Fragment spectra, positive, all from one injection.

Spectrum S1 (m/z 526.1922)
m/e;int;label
70.0659;64;
72.0815;26;
85.0290;18;C4H5O2+
86.0971;24;
107.0495;24;C7H7O+
117.0699;12;C9H9+
120.0813;16;
128.1072;15;
167.0858;12;C13H11+
181.0649;11;C13H9O+
183.0807;31;C13H11O+
185.0962;20;C13H13O+
189.0549;10;C11H9O3+
191.0858;14;C15H11+
194.0725;11;C14H10O+•
195.0805;14;C14H11O+
197.0962;18;C14H13O+
209.0600;18;C14H9O2+
209.0961;38;C15H13O+
213.0911;47;C14H13O2+
219.0808;10;C16H11O+
223.0755;18;C15H11O2+
225.0910;69;C15H13O2+
229.1543;20;
237.0910;64;C16H13O2+
239.1067;30;C16H15O2+
241.0858;19;C15H13O3+
255.1015;100;C16H15O3+
265.0860;23;C17H13O3+
269.0812;20;C16H13O4+
283.0965;59;C17H15O4+
301.1071;22;C17H17O5+
311.0911;67;
329.1020;58;C18H17O6+ (loss of C6H15NO6)
346.2367;11;
364.2477;29;
-> Ion formula C24H32NO12+; adduct and structure open. Confidence 0.99. CE 27.5.

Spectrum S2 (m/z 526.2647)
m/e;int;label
81.0708;8;C6H9+
85.0290;4;C4H5O2+
86.0972;4;
93.0706;7;C7H9+
95.0863;8;C7H11+
105.0707;4;C8H9+
129.0699;7;C10H9+
131.0858;7;C10H11+
141.0702;10;C11H9+
143.0855;7;C11H11+
155.0845;12;
157.1020;7;C12H13+
159.1168;5;C12H15+
171.1175;5;C13H15+
183.1171;5;C14H15+
185.1327;7;C14H17+
195.1172;11;C15H15+
197.1321;5;C15H17+
199.1486;5;C15H19+
209.1329;10;C16H17+
211.1486;5;C16H19+
223.1120;5;C16H15O+
227.1797;21;C17H23+
237.1280;6;C17H17O+
237.1638;26;C18H21+
239.1802;7;C18H23+
255.1372;7;
255.1742;32;C18H23O+
265.1587;16;C19H21O+
283.1692;100;C19H23O2+
284.1725;6;
285.1856;4;C19H25O2+
301.1798;39;C19H25O3+
311.1634;15;
329.1750;40;C20H25O4+ (loss of C6H15NO6)
347.1856;32;C20H27O5+ (loss of C6H13NO5)
-> Likely formula C26H36O10 ([M+NH4]+, ion C26H40NO10+). Class: Prenol lipids. Confidence 0.98. CE 27.5.

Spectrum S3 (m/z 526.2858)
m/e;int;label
61.0292;9;C2H5O2+
67.0549;8;C5H7+
69.0343;24;C4H5O+
70.0659;43;
73.0292;7;C3H5O2+
81.0706;34;C6H9+
85.0291;82;C4H5O2+
86.0970;12;
91.0549;11;C7H7+
93.0703;39;C7H9+
95.0861;52;C7H11+
97.0288;18;C5H5O2+
105.0706;10;C8H9+
107.0860;55;C8H11+
109.0287;17;C6H5O2+
109.1020;17;C8H13+
110.0717;17;
115.0398;9;C5H7O3+
120.0813;10;
121.1014;65;C9H13+
123.0438;9;C7H7O2+
123.1171;30;C9H15+
127.0390;27;C6H7O3+
133.0499;8;C5H9O4+
145.0496;45;C6H9O4+
149.1326;100;C11H17+
151.1483;16;C11H19+
159.0927;22;
163.0604;23;C6H11O5+
167.1431;29;C11H19O+
171.1390;8;C10H19O2+
179.0548;15;C6H11O6+
325.1104;10;
364.2410;9;
-> Ion formula C23H44NO12+; adduct and structure open. Confidence 1.00. CE 27.5.

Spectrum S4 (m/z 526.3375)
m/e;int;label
56.0504;1;C3H6N+
57.0344;1;C3H5O+
58.0660;4;C3H8N+
61.0293;1;C2H5O2+
67.0550;2;C5H7+
69.0343;3;C4H5O+
70.0660;1;C4H8N+
71.0737;1;
72.0816;1;C4H10N+
73.0292;1;C3H5O2+
81.0342;1;C5H5O+
81.0706;2;C6H9+
84.0814;7;C5H10N+
85.0291;4;C4H5O2+
87.0446;1;C4H7O2+
95.0863;1;C7H11+
96.0813;2;C6H10N+
97.0290;1;C5H5O2+
97.0892;1;
110.0968;5;C7H12N+
111.1047;4;
112.1126;1;C7H14N+
114.0918;1;C6H12NO+
123.0444;9;C7H7O2+
124.1126;2;C8H14N+
127.0394;1;C6H7O3+
128.1072;12;C7H14NO+
138.1282;1;C9H16N+
222.2215;9;C15H28N+
240.2320;2;C15H30NO+
346.2741;17;C22H36NO2+ (loss of C6H12O6)
347.2767;1;
364.2847;16;C22H38NO3+ (loss of C6H10O5)
365.2892;1;
508.3268;10;C28H46NO7+ (loss of H2O)
526.3375;100;C28H48NO8+ precursor
-> Likely formula C28H47NO8 ([M+H]+, ion C28H48NO8+). Confidence 0.99. CE 27.5.

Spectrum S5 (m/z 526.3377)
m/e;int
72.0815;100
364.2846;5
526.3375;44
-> No confident match or formula. CE 27.5.

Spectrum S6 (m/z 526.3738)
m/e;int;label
55.0551;4;C4H7+
57.0339;7;C3H5O+
58.0655;6;C3H8N+
67.0551;7;C5H7+
69.0343;7;C4H5O+
72.0816;31;C4H10N+
81.0706;10;C6H9+
84.0815;4;C5H10N+
85.0291;12;C4H5O2+
85.0893;4;
91.0548;43;C7H7+
95.0861;8;C7H11+
97.0289;5;C5H5O2+
98.0969;10;C6H12N+
105.0703;6;C8H9+
109.1018;4;C8H13+
117.0703;7;C9H9+
131.0856;8;C10H11+
328.2997;27;C23H38N+ (loss of C6H14O7)
346.3104;74;C23H40NO+ (loss of C6H12O6)
347.3139;6;
364.3209;86;C23H42NO2+ (loss of C6H10O5)
365.3235;7;
508.3633;7;C29H50NO6+ (loss of H2O)
526.3741;100;C29H52NO7+ precursor
-> Likely formula C29H51NO7 ([M+H]+, ion C29H52NO7+). Confidence 0.98. CE 27.5.

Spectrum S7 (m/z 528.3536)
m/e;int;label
55.0545;5;C4H7+
58.0655;6;C3H8N+
67.0544;11;C5H7+
69.0337;7;C4H5O+
69.0706;4;C5H9+
70.0653;21;C4H8N+
72.0809;43;C4H10N+
79.0550;19;C6H7+
81.0343;4;C5H5O+
81.0706;25;C6H9+
84.0815;10;C5H10N+
85.0291;11;C4H5O2+
85.0892;8;
86.0971;19;C5H12N+
91.0549;19;C7H7+
93.0704;14;C7H9+
95.0496;5;C6H7O+
95.0861;19;C7H11+
97.0288;6;C5H5O2+
98.0969;14;C6H12N+
99.0445;5;C5H7O2+
103.0396;5;C4H7O3+
105.0703;17;C8H9+
107.0860;8;C8H11+
117.0702;4;C9H9+
119.0858;10;C9H11+
124.1121;6;C8H14N+
127.0392;8;C6H7O3+
145.0497;4;C6H9O4+
147.1169;7;C11H15+
330.2792;31;C22H36NO+ (loss of C6H14O7)
348.2897;100;C22H38NO2+ (loss of C6H12O6)
349.2928;6;
366.3009;33;C22H40NO3+ (loss of C6H10O5)
510.3430;15;C28H48NO7+ (loss of H2O)
528.3540;96;C28H50NO8+ precursor
-> Ion formula probably C28H50NO8+. Confidence 0.64. CE 27.5.

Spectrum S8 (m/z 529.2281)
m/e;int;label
69.0343;8;C4H5O+
69.0429;4;
81.0341;6;C5H5O+
85.0291;20;C4H5O2+
91.0548;6;C7H7+
93.0704;9;C7H9+
97.0289;11;C5H5O2+
99.0446;13;C5H7O2+
103.0394;16;C4H7O3+
105.0703;10;C8H9+
107.0860;4;C8H11+
109.0288;10;C6H5O2+
121.0651;14;C8H9O+
121.1013;7;C9H13+
127.0392;27;C6H7O3+
137.0963;5;C9H13O+
145.0497;14;C6H9O4+
145.1014;5;C11H13+
149.0962;50;C10H13O+
157.1014;8;C12H13+
159.1168;5;C12H15+
163.0601;5;C6H11O5+
175.1119;19;C12H15O+
187.1118;15;C13H15O+
205.1226;10;C13H17O2+
223.1329;100;C13H19O3+
224.1361;4;
511.1227;4;
-> Likely formula C25H36O12 ([M+H]+, ion C25H37O12+). Class: Saccharolipids. Confidence 0.96. CE 27.5.

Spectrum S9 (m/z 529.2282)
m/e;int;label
53.0394;6;C4H5+
59.0499;4;C3H7O+
69.0342;16;C4H5O+
70.0658;6;
81.0341;18;C5H5O+
83.0497;4;C5H7O+
85.0290;66;C4H5O2+
86.0969;13;
87.0447;11;C4H7O2+
91.0548;6;C7H7+
93.0704;4;C7H9+
97.0290;33;C5H5O2+
99.0446;44;C5H7O2+
103.0394;78;C4H7O3+
105.0703;15;C8H9+
109.0289;24;C6H5O2+
109.0651;10;C7H9O+
119.0856;5;C9H11+
121.0650;18;C8H9O+
127.0391;100;C6H7O3+
137.0961;28;C9H13O+
145.0495;67;C6H9O4+
149.0961;7;C10H13O+
163.0602;31;C6H11O5+
187.0598;7;C8H11O5+
205.1221;6;C13H17O2+
223.1329;72;C13H19O3+
271.0803;5;
-> Best formula C25H36O12 as [M+H]+; not identified further. CE 27.5.

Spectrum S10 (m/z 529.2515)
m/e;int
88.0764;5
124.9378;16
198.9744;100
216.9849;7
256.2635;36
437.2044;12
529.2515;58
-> Unknown. CE 27.5.

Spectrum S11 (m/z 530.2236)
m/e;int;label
53.0395;7;C4H5+
61.0293;4;C2H5O2+
69.0343;12;C4H5O+
70.0660;9;
71.0498;7;C4H7O+
72.0816;41;
81.0342;12;C5H5O+
81.0705;5;C6H9+
85.0291;63;C4H5O2+
86.0970;11;
95.0862;5;C7H11+
97.0290;39;C5H5O2+
99.0446;40;C5H7O2+
103.0395;62;C4H7O3+
105.0340;20;C7H5O+
109.0289;22;C6H5O2+
127.0392;100;C6H7O3+
145.0496;58;C6H9O4+
163.0602;39;C6H11O5+
187.0602;5;C8H11O5+
271.0818;9;C12H15O7+
289.0925;9;C12H17O8+
307.1022;4;C12H19O9+
350.3069;7;
368.3164;5;
-> Ion formula C24H36NO12+; adduct and structure open. Confidence 1.00. CE 27.5.

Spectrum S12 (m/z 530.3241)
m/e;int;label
60.0816;17;C3H10N+
71.0737;8;
86.0970;52;C5H12N+
91.0548;11;C7H7+
98.9846;6;H4O4P+
104.1074;98;C5H14NO+
125.0000;31;C2H6O4P+
184.0734;100;C5H15NO4P+
512.3133;8;C27H47NO6P+ (loss of H2O)
530.3239;22;C27H49NO7P+ precursor
-> Level 3: LPC 19:4 | C27H48NO7P | [M+H]+. CE 27.5.

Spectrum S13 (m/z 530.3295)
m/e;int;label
60.0565;7;
69.0707;10;C5H9+
70.0659;27;C4H8N+
84.0450;15;C4H6NO+
86.0970;95;C5H12N+
102.0554;10;C4H8NO2+
112.0873;4;C5H10N3+
115.0869;4;C5H11N2O+
116.0709;9;C5H10NO2+
129.0660;9;C5H9N2O2+
156.1133;8;C7H14N3O+
158.0925;7;C6H12N3O2+
170.1178;6;C9H16NO2+
175.1190;19;C6H15N4O2+
197.1284;7;C10H17N2O2+
215.1391;28;C10H19N2O3+
243.1338;4;C11H19N2O4+
271.1767;7;C12H23N4O3+
512.3179;5;
530.3295;100;C23H44N7O7+ precursor
-> Likely formula C23H43N7O7 ([M+H]+, ion C23H44N7O7+). Confidence 0.91. CE 27.5.

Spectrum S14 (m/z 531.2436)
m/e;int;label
67.0551;8;C5H7+
69.0343;33;C4H5O+
69.0707;5;C5H9+
79.0548;10;C6H7+
81.0343;7;C5H5O+
81.0705;8;C6H9+
85.0291;15;C4H5O2+
93.0705;6;C7H9+
95.0498;7;C6H7O+
95.0861;5;C7H11+
97.0291;10;C5H5O2+
99.0444;12;C5H7O2+
103.0395;15;C4H7O3+
105.0702;14;C8H9+
107.0857;4;C8H11+
109.0290;8;C6H5O2+
109.0653;5;C7H9O+
119.0854;10;C9H11+
121.1015;9;C9H13+
123.0441;11;C7H7O2+
123.0807;5;C8H11O+
127.0393;22;C6H7O3+
133.0649;6;C9H9O+
133.1012;16;C10H13+
137.0961;14;C9H13O+
139.1117;16;C9H15O+
145.0496;13;C6H9O4+
147.1168;11;C11H15+
161.1330;8;C12H17+
163.0602;4;C6H11O5+
163.1121;6;C11H15O+
171.1173;6;C13H15+
189.1274;20;C13H17O+
207.1381;100;C13H19O2+
208.1420;4;
225.1484;24;C13H21O3+
-> Ion formula C25H39O12+; adduct and structure open. Confidence 1.00. CE 27.5.

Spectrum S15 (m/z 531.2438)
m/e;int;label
55.0550;7;C4H7+
67.0550;8;C5H7+
69.0342;13;C4H5O+
79.0550;7;C6H7+
81.0342;16;C5H5O+
85.0290;62;C4H5O2+
91.0549;10;C7H7+
93.0707;9;C7H9+
95.0862;10;C7H11+
97.0291;23;C5H5O2+
99.0445;38;C5H7O2+
103.0395;85;C4H7O3+
105.0705;20;C8H9+
107.0860;24;C8H11+
109.0287;22;C6H5O2+
109.1014;12;C8H13+
119.0860;38;C9H11+
121.0650;8;C8H9O+
123.0807;42;C8H11O+
127.0392;97;C6H7O3+
131.0855;10;C10H11+
133.1012;10;C10H13+
135.0809;8;C9H11O+
137.0961;36;C9H13O+
145.0495;71;C6H9O4+
147.1166;26;C11H15+
159.1168;15;C12H15+
161.1324;18;C12H17+
163.0601;54;C6H11O5+
177.1273;11;C12H17O+
187.0602;6;C8H11O5+
189.1276;13;C13H17O+
207.1380;100;C13H19O2+
225.1485;10;C13H21O3+
271.0808;9;
307.1033;12;C12H19O9+
-> Likely formula C25H38O12 ([M+H]+, ion C25H39O12+). Confidence 0.94. CE 27.5.

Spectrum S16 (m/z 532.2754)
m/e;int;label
67.0551;9;C5H7+
69.0342;6;C4H5O+
69.0668;12;
70.0658;5;
71.0499;7;C4H7O+
72.0815;8;
79.0550;6;C6H7+
81.0704;9;C6H9+
85.0291;23;C4H5O2+
91.0545;5;C7H7+
93.0703;6;C7H9+
95.0496;6;C6H7O+
95.0859;9;C7H11+
97.0292;9;C5H5O2+
99.0445;10;C5H7O2+
103.0395;21;C4H7O3+
105.0702;9;C8H9+
107.0860;12;C8H11+
109.0287;4;C6H5O2+
109.0652;100;C7H9O+
109.1017;22;C8H13+
119.0859;4;C9H11+
123.0809;10;C8H11O+
127.0391;25;C6H7O3+
131.0856;16;C10H11+
133.1015;12;C10H13+
135.0806;40;C9H11O+
145.0499;11;C6H9O4+
149.0960;5;C10H13O+
153.0908;4;C9H13O2+
163.0601;12;C6H11O5+
173.1323;17;C13H17+
191.1431;78;C13H19O+
209.1537;75;C13H21O2+
370.1694;6;
-> Likely formula C25H38O11 ([M+NH4]+, ion C25H42NO11+). Confidence 0.99. CE 27.5.

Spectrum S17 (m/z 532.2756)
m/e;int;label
67.0550;6;C5H7+
69.0344;6;C4H5O+
69.0606;10;
71.0500;5;C4H7O+
72.0815;5;
79.0548;5;C6H7+
81.0343;4;C5H5O+
81.0707;5;C6H9+
85.0291;20;C4H5O2+
91.0547;8;C7H7+
93.0702;5;C7H9+
95.0860;5;C7H11+
97.0290;6;C5H5O2+
97.0654;4;C6H9O+
99.0444;11;C5H7O2+
103.0394;20;C4H7O3+
105.0704;12;C8H9+
107.0860;6;C8H11+
109.0289;4;C6H5O2+
109.0652;58;C7H9O+
109.1015;12;C8H13+
123.0807;6;C8H11O+
127.0391;22;C6H7O3+
131.0857;20;C10H11+
133.1013;68;C10H13+
135.0806;25;C9H11O+
145.0495;13;C6H9O4+
145.1009;6;C11H13+
158.1093;4;
163.0602;6;C6H11O5+
173.1327;38;C13H17+
191.1431;100;C13H19O+
209.1537;40;C13H21O2+
-> Likely formula C25H38O11 ([M+NH4]+, ion C25H42NO11+). Confidence 1.00. CE 27.5.

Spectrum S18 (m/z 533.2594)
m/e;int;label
57.0344;7;C3H5O+
61.0293;11;C2H5O2+
69.0343;31;C4H5O+
69.0707;9;C5H9+
71.0499;4;C4H7O+
73.0291;5;C3H5O2+
81.0342;13;C5H5O+
81.0704;5;C6H9+
85.0290;100;C4H5O2+
87.0447;5;C4H7O2+
91.0395;7;C3H7O3+
93.0705;5;C7H9+
95.0496;8;C6H7O+
95.0860;5;C7H11+
97.0289;35;C5H5O2+
99.0445;7;C5H7O2+
107.0859;6;C8H11+
109.0288;12;C6H5O2+
109.0651;5;C7H9O+
119.0857;4;C9H11+
121.1015;4;C9H13+
122.0729;5;
123.0807;19;C8H11O+
127.0391;31;C6H7O3+
133.1011;5;C10H13+
135.0805;32;C9H11O+
145.0495;46;C6H9O4+
163.0599;7;C6H11O5+
165.1274;21;C11H17O+
175.1481;5;C13H19+
191.1430;83;C13H19O+
192.1466;4;
193.1587;13;C13H21O+
209.1537;14;C13H21O2+
371.2061;9;C19H31O7+ (loss of C6H10O5)
533.2593;21;C25H41O12+ precursor
-> Ion formula C25H41O12+; adduct and structure open. Confidence 0.98. CE 27.5.
